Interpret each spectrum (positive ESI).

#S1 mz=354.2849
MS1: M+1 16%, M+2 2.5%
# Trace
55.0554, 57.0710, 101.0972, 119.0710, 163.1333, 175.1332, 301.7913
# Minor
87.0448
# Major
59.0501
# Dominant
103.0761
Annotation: C17H40NO6+; most likely C17H36O6 as [M+NH4]+. No structure assigned. Likely class: Organooxygen compounds. Observed at 9.3 min. CE 40.
Candidates for C17H36O6 [M+NH4]+, with the chance of each: CCCCOCCOCCOCOCCOCCOCCCC: 0.38; none of these: 0.62
Annotated peaks: 57.0710: C4H9+; 59.0501: C3H7O+; 87.0448: C4H7O2+; 103.0761: C5H11O2+

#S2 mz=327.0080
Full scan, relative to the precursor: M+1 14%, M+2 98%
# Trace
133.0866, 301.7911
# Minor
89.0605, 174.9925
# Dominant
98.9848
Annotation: Ion formula C9H19Cl3O4P+; adduct and structure open. Likely class: Organic phosphoric acids and derivatives. Observed at 9.3 min. CE 40.
Candidates for C9H18Cl3O4P [M+H]+, with the chance of each: Tris(1-chloro-2-propyl)phosphate, CC(CCl)OP(=O)(OC(C)CCl)OC(C)CCl: 0.28; bis(1-chloropropan-2-yl) 2-chloropropyl phosphate, CC(Cl)COP(=O)(OC(C)CCl)OC(C)CCl: 0.05; Tris(2-chloropropyl) phosphate, CC(Cl)COP(=O)(OCC(C)Cl)OCC(C)Cl: 0.04; none of these: 0.63

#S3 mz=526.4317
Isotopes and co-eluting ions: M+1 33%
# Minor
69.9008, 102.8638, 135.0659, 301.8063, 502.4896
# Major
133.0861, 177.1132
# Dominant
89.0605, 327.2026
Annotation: C27H60NO8+; most likely C27H56O8 as [M+NH4]+. No structure assigned. Likely class: Organooxygen compounds. Observed at 9.3 min. CE 40.
Candidates for C27H56O8 [M+NH4]+, with the chance of each: CCCCCCCCCCCCCOCCOCCOCCOCCOCCOCCOCCO: 0.19; CCCCCCCCCCCC(C)OCCOCCOCCOCCOCCOCCOCCO (in silico): 0.10; none of these: 0.71
Annotated peaks: 135.0659: C5H11O4+; 327.2026: C14H31O8+

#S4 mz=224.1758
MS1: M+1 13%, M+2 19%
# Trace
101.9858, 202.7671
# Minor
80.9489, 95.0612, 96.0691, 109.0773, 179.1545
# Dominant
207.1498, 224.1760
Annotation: Ion formula C12H22N3O+; adduct and structure open. Observed at 9.3 min. CE 40.
Annotated peaks: 95.0612: C5H7N2+; 109.0773: C6H9N2+; 179.1545: C11H19N2+ (loss of CH3NO); 207.1498: C12H19N2O+ (loss of NH3); 224.1760: precursor

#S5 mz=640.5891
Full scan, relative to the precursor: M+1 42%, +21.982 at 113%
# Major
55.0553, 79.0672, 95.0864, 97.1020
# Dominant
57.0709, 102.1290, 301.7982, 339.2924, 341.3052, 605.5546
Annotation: Ion formula C39H78NO5+; adduct and structure open. Likely class: Glycerolipids. Observed at 9.3 min. CE 40.
Annotated peaks: 55.0553: C4H7+; 57.0709: C4H9+; 95.0864: C7H11+; 97.1020: C7H13+; 339.2924: C21H39O3+; 605.5546: C39H73O4+ (loss of H2O + NH3)

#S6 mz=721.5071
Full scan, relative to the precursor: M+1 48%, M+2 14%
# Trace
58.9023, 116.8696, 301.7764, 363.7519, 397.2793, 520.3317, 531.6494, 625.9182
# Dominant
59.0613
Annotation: Unassigned. Observed at 9.3 min. CE 40.

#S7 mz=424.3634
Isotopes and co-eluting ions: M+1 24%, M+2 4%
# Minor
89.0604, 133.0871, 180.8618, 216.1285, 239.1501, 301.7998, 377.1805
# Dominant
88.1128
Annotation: Ion formula C22H50NO6+; adduct and structure open. Likely class: Organooxygen compounds. Observed at 9.4 min. CE 40.
Annotated peaks: 239.1501: C10H23O6+

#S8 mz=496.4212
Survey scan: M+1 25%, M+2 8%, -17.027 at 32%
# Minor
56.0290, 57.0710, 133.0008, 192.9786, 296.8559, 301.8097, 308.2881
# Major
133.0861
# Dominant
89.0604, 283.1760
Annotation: C26H58NO7+; most likely C26H54O7 as [M+NH4]+. No structure assigned. Observed at 9.4 min. CE 40.
Candidates for C26H54O7 [M+NH4]+, with the chance of each: 3,6,9,12,15,18-Hexaoxadotriacontan-1-ol, CCCCCCCCCCCCCCOCCOCCOCCOCCOCCOCCO: 0.20; none of these: 0.80
Annotated peaks: 57.0710: C4H9+; 283.1760: C12H27O7+

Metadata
Acquired on: Thermo Q Exactive HF hybrid Orbitrap
Run type: blank
Title: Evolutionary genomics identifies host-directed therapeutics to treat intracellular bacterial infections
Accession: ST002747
